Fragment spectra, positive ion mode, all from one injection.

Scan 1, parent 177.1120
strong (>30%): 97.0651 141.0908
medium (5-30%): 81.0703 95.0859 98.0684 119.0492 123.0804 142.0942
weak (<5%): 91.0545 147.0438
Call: Likely formula C8H16O4 ([M+H]+, ion C8H17O4+). Estimated probability 0.97. RT = 44 s.
Candidates for C8H16O4 [M+H]+, with the chance of each: 18% CC(O)C1(O)CCC(O)OC1C (in silico); 4% 2,3-Dihydropyrenophorolic acid, CC(O)CCC(O)CCC(=O)O; 78% something else
Peak formulas, by exact mass: 141.0908: C8H13O2+ loss of 2 H2O; 97.0651: C6H9O+ loss of C2H8O3; 95.0859: C7H11+ loss of CH6O4; 81.0703: C6H9+ loss of C2H8O4

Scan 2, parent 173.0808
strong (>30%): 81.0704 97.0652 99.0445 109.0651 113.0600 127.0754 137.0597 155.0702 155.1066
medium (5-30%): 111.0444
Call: Ion formula C8H13O4+; adduct and structure open. Estimated probability 1.00. RT = 76 s.
Peak formulas, by exact mass: 155.0702: C8H11O3+ loss of H2O; 137.0597: C8H9O2+ loss of 2 H2O; 127.0754: C7H11O2+ loss of CH2O2; 113.0600: C6H9O2+ loss of C2H4O2; 111.0444: C6H7O2+ loss of C2H6O2; 109.0651: C7H9O+ loss of CH2O2 + H2O; 99.0445: C5H7O2+ loss of C3H6O2; 97.0652: C6H9O+ loss of C2H4O3; 81.0704: C6H9+ loss of C2H4O4

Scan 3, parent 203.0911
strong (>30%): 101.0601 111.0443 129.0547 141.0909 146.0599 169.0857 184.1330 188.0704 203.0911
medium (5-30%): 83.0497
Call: Ion formula C9H15O5+; adduct and structure open. Estimated probability 0.98. RT = 56 s.
Peak formulas, by exact mass: 203.0911: precursor; 141.0909: C8H13O2+ loss of CH2O3; 129.0547: C6H9O3+ loss of C3H6O2; 111.0443: C6H7O2+ loss of C3H8O3; 101.0601: C5H9O2+; 83.0497: C5H7O+

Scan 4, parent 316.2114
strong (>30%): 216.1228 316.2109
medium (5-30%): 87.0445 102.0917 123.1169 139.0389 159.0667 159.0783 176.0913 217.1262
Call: Likely formula C16H29NO5 ([M+H]+, ion C16H30NO5+). Likely class: Fatty Acyls. Estimated probability 0.91. RT = 91 s.
Candidates for C16H29NO5 [M+H]+, with the chance of each: 39% COC(=O)CCC(=O)OCCN1C(C)(C)CC(O)CC1(C)C; 15% C=C(CC(=O)OC)OOCCN1C(C)(C)CC(O)CC1(C)C; 46% something else
Peak formulas, by exact mass: 316.2109: precursor; 216.1228: C10H18NO4+; 176.0913: C7H14NO4+; 139.0389: C7H7O3+; 123.1169: C9H15+; 102.0917: C5H12NO+; 87.0445: C4H7O2+

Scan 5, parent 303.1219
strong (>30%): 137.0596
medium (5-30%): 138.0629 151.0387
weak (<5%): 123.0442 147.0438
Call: Likely formula C17H18O5 ([M+H]+, ion C17H19O5+). Estimated probability 0.98. RT = 101 s.
Peak formulas, by exact mass: 151.0387: C8H7O3+; 137.0596: C8H9O2+

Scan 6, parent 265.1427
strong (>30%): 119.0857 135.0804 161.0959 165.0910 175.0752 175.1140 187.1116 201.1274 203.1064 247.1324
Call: No confident match or formula. RT = 94 s

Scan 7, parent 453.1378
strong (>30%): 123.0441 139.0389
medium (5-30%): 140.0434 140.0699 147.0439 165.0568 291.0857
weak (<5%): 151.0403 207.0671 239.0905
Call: Likely formula C21H24O11 ([M+H]+, ion C21H25O11+). Likely class: Flavonoids. Estimated probability 0.98. RT = 46 s.
Candidates for C21H24O11 [M+H]+, with the chance of each: 50% Catechin 7-O-glucopyranoside, OCC1OC(Oc2cc(O)c3c(c2)OC(c2ccc(O)c(O)c2)C(O)C3)C(O)C(O)C1O; 17% Catechin-5-O-glucoside, OCC1OC(Oc2cc(O)cc3c2CC(O)C(c2ccc(O)c(O)c2)O3)C(O)C(O)C1O; 7% Catechin 4'-O-glucopyranoside, OCC1OC(Oc2ccc(C3Oc4cc(O)cc(O)c4CC3O)cc2O)C(O)C(O)C1O; 5% Catechin 3'-glucoside, OCC1OC(Oc2cc(C3Oc4cc(O)cc(O)c4CC3O)ccc2O)C(O)C(O)C1O; 21% something else
Peak formulas, by exact mass: 291.0857: C15H15O6+; 239.0905: C12H15O5+; 147.0439: C9H7O2+; 139.0389: C7H7O3+; 123.0441: C7H7O2+

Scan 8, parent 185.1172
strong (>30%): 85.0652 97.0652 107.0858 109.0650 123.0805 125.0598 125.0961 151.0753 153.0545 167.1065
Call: Likely formula C10H16O3 ([M+H]+, ion C10H17O3+). Estimated probability 0.94. RT = 74 s.
Peak formulas, by exact mass: 167.1065: C10H15O2+ loss of H2O; 151.0753: C9H11O2+ loss of CH6O; 125.0598: C7H9O2+ loss of C3H8O; 109.0650: C7H9O+ loss of C3H8O2; 107.0858: C8H11+ loss of C2H6O3; 97.0652: C6H9O+ loss of C4H8O2; 85.0652: C5H9O+

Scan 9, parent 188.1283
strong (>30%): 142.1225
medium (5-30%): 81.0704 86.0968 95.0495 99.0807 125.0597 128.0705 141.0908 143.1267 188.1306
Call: Ion formula C9H18NO3+; adduct and structure open. Estimated probability 1.00. RT = 42 s.
Peak formulas, by exact mass: 142.1225: C8H16NO+ loss of CH2O2; 141.0908: C8H13O2+ loss of CH5NO; 128.0705: C6H10NO2+ loss of C3H8O; 125.0597: C7H9O2+ loss of C2H9NO; 99.0807: C6H11O+ loss of C3H7NO2; 95.0495: C6H7O+ loss of C3H11NO2; 86.0968: C5H12N+; 81.0704: C6H9+

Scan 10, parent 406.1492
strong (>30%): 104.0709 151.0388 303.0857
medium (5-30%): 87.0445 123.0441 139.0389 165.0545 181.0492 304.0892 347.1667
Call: Likely formula C20H23NO8 ([M+H]+, ion C20H24NO8+). Estimated probability 0.95. RT = 101 s.
Candidates for C20H23NO8 [M+H]+, with the chance of each: 20% O=C(O)CCCNCc1c(O)cc(O)c2c1OC(c1ccc(O)c(O)c1)C(O)C2 (in silico); 80% something else
Peak formulas, by exact mass: 303.0857: C16H15O6+; 181.0492: C9H9O4+; 165.0545: C9H9O3+; 151.0388: C8H7O3+; 139.0389: C7H7O3+; 123.0441: C7H7O2+; 104.0709: C4H10NO2+; 87.0445: C4H7O2+

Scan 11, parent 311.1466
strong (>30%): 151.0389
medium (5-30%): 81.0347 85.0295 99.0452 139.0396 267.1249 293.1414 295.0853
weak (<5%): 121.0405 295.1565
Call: No confident match or formula. RT = 83 s

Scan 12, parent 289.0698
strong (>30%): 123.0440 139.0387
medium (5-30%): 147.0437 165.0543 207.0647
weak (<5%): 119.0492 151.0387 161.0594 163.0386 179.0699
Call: Ion formula C15H13O6+; adduct and structure open. Estimated probability 0.99. RT = 105 s.
Peak formulas, by exact mass: 207.0647: C11H11O4+ loss of C4H2O2; 165.0543: C9H9O3+; 163.0386: C9H7O3+; 161.0594: C10H9O2+; 147.0437: C9H7O2+; 139.0387: C7H7O3+; 123.0440: C7H7O2+

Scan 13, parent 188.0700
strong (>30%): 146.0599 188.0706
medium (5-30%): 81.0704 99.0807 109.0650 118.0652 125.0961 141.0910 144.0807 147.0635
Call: Ion formula C11H10NO2+; adduct and structure open. Estimated probability 1.00. RT = 58 s.
Peak formulas, by exact mass: 188.0706: precursor; 146.0599: C9H8NO+ loss of C2H2O; 144.0807: C10H10N+ loss of CO2; 118.0652: C8H8N+ loss of C3H2O2

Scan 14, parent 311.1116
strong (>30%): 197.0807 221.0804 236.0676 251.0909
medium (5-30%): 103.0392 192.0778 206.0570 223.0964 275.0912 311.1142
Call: Ion formula C15H19O7+; adduct and structure open. Estimated probability 0.99. RT = 107 s.
Peak formulas, by exact mass: 311.1142: precursor; 275.0912: C15H15O5+ loss of 2 H2O; 251.0909: C13H15O5+ loss of C2H4O2; 236.0676: C12H12O5+•; 223.0964: C12H15O4+ loss of C3H4O3; 221.0804: C12H13O4+ loss of C3H6O3; 206.0570: C11H10O4+•; 197.0807: C10H13O4+; 192.0778: C11H12O3+•; 103.0392: C4H7O3+

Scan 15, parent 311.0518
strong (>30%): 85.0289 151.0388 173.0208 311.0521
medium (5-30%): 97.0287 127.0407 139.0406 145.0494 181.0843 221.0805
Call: Ion formula C15H12NaO6+; adduct and structure open. Another ion of the same compound would help confirm this. Estimated probability 0.91. RT = 96 s.
Peak formulas, by exact mass: 311.0521: precursor; 173.0208: C8H6NaO3+; 151.0388: C8H7O3+; 97.0287: C5H5O2+; 85.0289: C4H5O2+

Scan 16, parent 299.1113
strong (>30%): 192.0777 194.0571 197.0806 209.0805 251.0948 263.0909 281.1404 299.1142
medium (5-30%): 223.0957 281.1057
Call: Ion formula C14H19O7+; adduct and structure open. Estimated probability 0.98. RT = 104 s.
Peak formulas, by exact mass: 299.1142: precursor; 263.0909: C14H15O5+ loss of 2 H2O; 223.0957: C12H15O4+ loss of C2H4O3; 209.0805: C11H13O4+ loss of C3H6O3; 197.0806: C10H13O4+; 194.0571: C10H10O4+•; 192.0777: C11H12O3+•

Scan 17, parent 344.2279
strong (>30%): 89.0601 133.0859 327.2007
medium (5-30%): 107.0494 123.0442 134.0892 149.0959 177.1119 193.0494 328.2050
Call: Best structure, with high confidence: heptaethylene glycol, OCCOCCOCCOCCOCCOCCOCCO (C14H30O8, [M+NH4]+). Estimated probability 0.92. RT = 113 s.
Candidates for C14H30O8 [M+NH4]+, with the chance of each: 92% heptaethylene glycol, OCCOCCOCCOCCOCCOCCOCCO; 8% something else
Peak formulas, by exact mass: 327.2007: C14H31O8+ loss of NH3; 177.1119: C8H17O4+ from *CCOCCOCCOCCO; 133.0859: C6H13O3+ from *CCOCCOCCO; 123.0442: C7H7O2+; 107.0494: C7H7O+; 89.0601: C4H9O2+ from *CCOCCO

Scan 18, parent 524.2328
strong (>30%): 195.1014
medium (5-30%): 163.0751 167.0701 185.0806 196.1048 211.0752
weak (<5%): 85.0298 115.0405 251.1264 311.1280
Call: Likely formula C22H34O13 ([M+NH4]+, ion C22H38NO13+). Estimated probability 0.99. RT = 113 s.
Peak formulas, by exact mass: 211.0752: C14H11O2+; 195.1014: C11H15O3+; 185.0806: C9H13O4+; 167.0701: C9H11O3+; 163.0751: C10H11O2+

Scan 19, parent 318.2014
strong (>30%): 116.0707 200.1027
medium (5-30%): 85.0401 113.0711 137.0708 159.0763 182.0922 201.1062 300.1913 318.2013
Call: Best ion formula, uncertain: C14H28N3O5+. Estimated probability 0.61. RT = 103 s.
Peak formulas, by exact mass: 318.2013: precursor; 300.1913: C14H26N3O4+ loss of H2O; 200.1027: C8H14N3O3+; 159.0763: C6H11N2O3+; 137.0708: C7H9N2O+; 116.0707: C5H10NO2+; 113.0711: C5H9N2O+; 85.0401: C3H5N2O+

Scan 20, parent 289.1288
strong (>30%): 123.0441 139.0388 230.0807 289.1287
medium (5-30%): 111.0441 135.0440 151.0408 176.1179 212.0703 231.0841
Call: Likely formula C14H16N4O3 ([M+H]+, ion C14H17N4O3+). Estimated probability 0.77. RT = 48 s.
Peak formulas, by exact mass: 289.1287: precursor; 230.0807: C13H12NO3+ loss of CH5N3; 212.0703: C13H10NO2+ loss of CH7N3O; 176.1179: C10H14N3+; 139.0388: C7H7O3+; 135.0440: C8H7O2+; 123.0441: C7H7O2+; 111.0441: C6H7O2+

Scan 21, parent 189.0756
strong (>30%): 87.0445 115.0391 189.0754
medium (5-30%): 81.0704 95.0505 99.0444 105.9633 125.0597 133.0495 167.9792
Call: Ion formula C8H13O5+; adduct and structure open. Estimated probability 0.99. RT = 37 s.
Peak formulas, by exact mass: 189.0754: precursor; 133.0495: C5H9O4+ loss of C3H4O; 125.0597: C7H9O2+ loss of CH2O2 + H2O; 115.0391: C5H7O3+ loss of C3H6O2; 99.0444: C5H7O2+ loss of C3H6O3; 87.0445: C4H7O2+; 81.0704: C6H9+

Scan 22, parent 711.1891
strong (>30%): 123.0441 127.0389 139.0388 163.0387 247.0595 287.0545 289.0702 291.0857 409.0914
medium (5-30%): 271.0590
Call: Likely formula C35H34O16 ([M+H]+, ion C35H35O16+). Estimated probability 0.98. RT = 100 s.
Candidates for C35H34O16 [M+H]+, with the chance of each: 16% Oc1cc(O)c2c(c1)OC(c1ccc(O)c(O)c1)C(OC1OCC(O)C(O)C1O)C2c1c(O)cc(O)c2c1OC(c1ccc(O)c(O)c1)C(O)C2 (in silico); 6% Oc1cc(O)c2c(c1)OC(c1ccc(O)c(O)c1)C(O)C2c1c(OC2OCC(O)C(O)C2O)cc(O)c2c1OC(c1ccc(O)c(O)c1)C(O)C2; 78% something else
Peak formulas, by exact mass: 409.0914: C22H17O8+; 291.0857: C15H15O6+; 289.0702: C15H13O6+; 287.0545: C15H11O6+; 247.0595: C13H11O5+; 163.0387: C9H7O3+; 139.0388: C7H7O3+; 127.0389: C6H7O3+; 123.0441: C7H7O2+

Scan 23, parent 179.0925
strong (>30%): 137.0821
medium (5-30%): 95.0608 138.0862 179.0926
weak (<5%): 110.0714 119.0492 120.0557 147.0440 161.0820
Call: Ion formula C8H11N4O+; adduct and structure open. Estimated probability 1.00. RT = 9 s.
Peak formulas, by exact mass: 179.0926: precursor; 137.0821: C6H9N4+ loss of C2H2O; 95.0608: C5H7N2+ loss of C3H4N2O

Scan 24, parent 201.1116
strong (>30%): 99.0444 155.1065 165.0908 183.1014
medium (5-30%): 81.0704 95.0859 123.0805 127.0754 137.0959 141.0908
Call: Ion formula C10H17O4+; adduct and structure open. May be an in-source fragment. Estimated probability 1.00. RT = 97 s.
Peak formulas, by exact mass: 183.1014: C10H15O3+ loss of H2O; 165.0908: C10H13O2+ loss of 2 H2O; 155.1065: C9H15O2+ loss of CH2O2; 141.0908: C8H13O2+ loss of C2H4O2; 137.0959: C9H13O+ loss of CH2O2 + H2O; 127.0754: C7H11O2+ loss of C3H6O2; 99.0444: C5H7O2+; 95.0859: C7H11+; 81.0704: C6H9+

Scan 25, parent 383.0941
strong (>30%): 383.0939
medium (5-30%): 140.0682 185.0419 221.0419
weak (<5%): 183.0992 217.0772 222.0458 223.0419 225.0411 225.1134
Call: Likely formula C15H20O10 ([M+Na]+, ion C15H20NaO10+). Estimated probability 0.98. RT = 61 s.
Candidates for C15H20O10 [M+Na]+, with the chance of each: 6% Glucosyringic acid, COc1cc(C(=O)O)cc(OC)c1OC1OC(CO)C(O)C(O)C1O; 6% Benzoic acid + 1O, 2MeO, O-Hex, COc1cc(C(=O)OC2OC(CO)C(O)C(O)C2O)cc(OC)c1O; 88% something else
Peak formulas, by exact mass: 383.0939: precursor; 223.0419: C5H12NaO8+; 221.0419: C9H10NaO5+; 185.0419: C6H10NaO5+; 183.0992: C8H16NaO3+

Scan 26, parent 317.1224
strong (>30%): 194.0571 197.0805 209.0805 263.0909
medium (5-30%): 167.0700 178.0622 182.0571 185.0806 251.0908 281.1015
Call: Likely formula C14H20O8 ([M+H]+, ion C14H21O8+). Estimated probability 0.97. RT = 111 s.
Peak formulas, by exact mass: 281.1015: C14H17O6+ loss of 2 H2O; 263.0909: C14H15O5+ loss of 3 H2O; 251.0908: C13H15O5+ loss of CH6O3; 209.0805: C11H13O4+; 197.0805: C10H13O4+; 194.0571: C10H10O4+•; 185.0806: C9H13O4+; 182.0571: C9H10O4+•; 178.0622: C10H10O3+•; 167.0700: C9H11O3+

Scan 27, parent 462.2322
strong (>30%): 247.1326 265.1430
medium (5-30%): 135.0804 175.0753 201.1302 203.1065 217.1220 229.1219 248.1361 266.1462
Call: Likely formula C21H32O10 ([M+NH4]+, ion C21H36NO10+). Likely class: Prenol lipids. Estimated probability 0.99. RT = 95 s.
Candidates for C21H32O10 [M+NH4]+, with the chance of each: 28% dihydrophaseic acid 4-O-glucoside, CC(C=CC1(O)C2(C)COC1(C)CC(OC1OC(CO)C(O)C(O)C1O)C2)=CC(=O)O; 5% CC1C2(OC3OC(CO)C(O)C(O)C3O)CC34CC(=O)OC3(CC(O)C4C)C1(C)CO2; 67% something else
Peak formulas, by exact mass: 265.1430: C15H21O4+; 247.1326: C15H19O3+; 229.1219: C15H17O2+; 217.1220: C14H17O2+; 203.1065: C13H15O2+; 175.0753: C11H11O2+

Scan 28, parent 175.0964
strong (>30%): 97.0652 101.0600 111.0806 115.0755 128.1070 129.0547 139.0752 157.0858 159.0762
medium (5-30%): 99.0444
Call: Likely formula C8H14O4 ([M+H]+, ion C8H15O4+). Estimated probability 0.95. RT = 33 s.
Peak formulas, by exact mass: 157.0858: C8H13O3+ loss of H2O; 139.0752: C8H11O2+ loss of 2 H2O; 129.0547: C6H9O3+ loss of C2H6O; 115.0755: C6H11O2+ loss of C2H4O2; 111.0806: C7H11O+ loss of CH2O2 + H2O; 101.0600: C5H9O2+ loss of C3H6O2; 99.0444: C5H7O2+ loss of C3H8O2; 97.0652: C6H9O+ loss of C2H6O3

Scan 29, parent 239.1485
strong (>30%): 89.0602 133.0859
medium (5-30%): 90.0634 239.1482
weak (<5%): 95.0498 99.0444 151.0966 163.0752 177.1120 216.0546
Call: Ion formula C10H23O6+; adduct and structure open. May be an in-source fragment. Estimated probability 0.99. RT = 61 s.
Peak formulas, by exact mass: 239.1482: precursor; 177.1120: C8H17O4+ loss of C2H6O2; 133.0859: C6H13O3+; 99.0444: C5H7O2+; 95.0498: C6H7O+; 89.0602: C4H9O2+

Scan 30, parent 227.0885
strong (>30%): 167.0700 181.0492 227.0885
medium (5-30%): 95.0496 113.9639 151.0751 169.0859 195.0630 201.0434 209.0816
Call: Ion formula C9H16NaO5+; adduct and structure open. Another ion of the same compound would help confirm this. Estimated probability 0.94. RT = 38 s.
Peak formulas, by exact mass: 227.0885: precursor; 195.0630: C8H12NaO4+ loss of CH4O; 169.0859: C9H13O3+ loss of H3NaO2; 167.0700: C9H11O3+ loss of H5NaO2; 151.0751: C9H11O2+ loss of H5NaO3; 95.0496: C6H7O+

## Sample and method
Source given for the study: drinking fountain
Acquired on: Q Exactive
Preparation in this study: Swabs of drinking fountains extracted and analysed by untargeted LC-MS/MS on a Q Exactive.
Material: drinking fountain swab
Setting: public drinking fountain
Dataset: Wide MS Course Human Habitat Group 5
Repository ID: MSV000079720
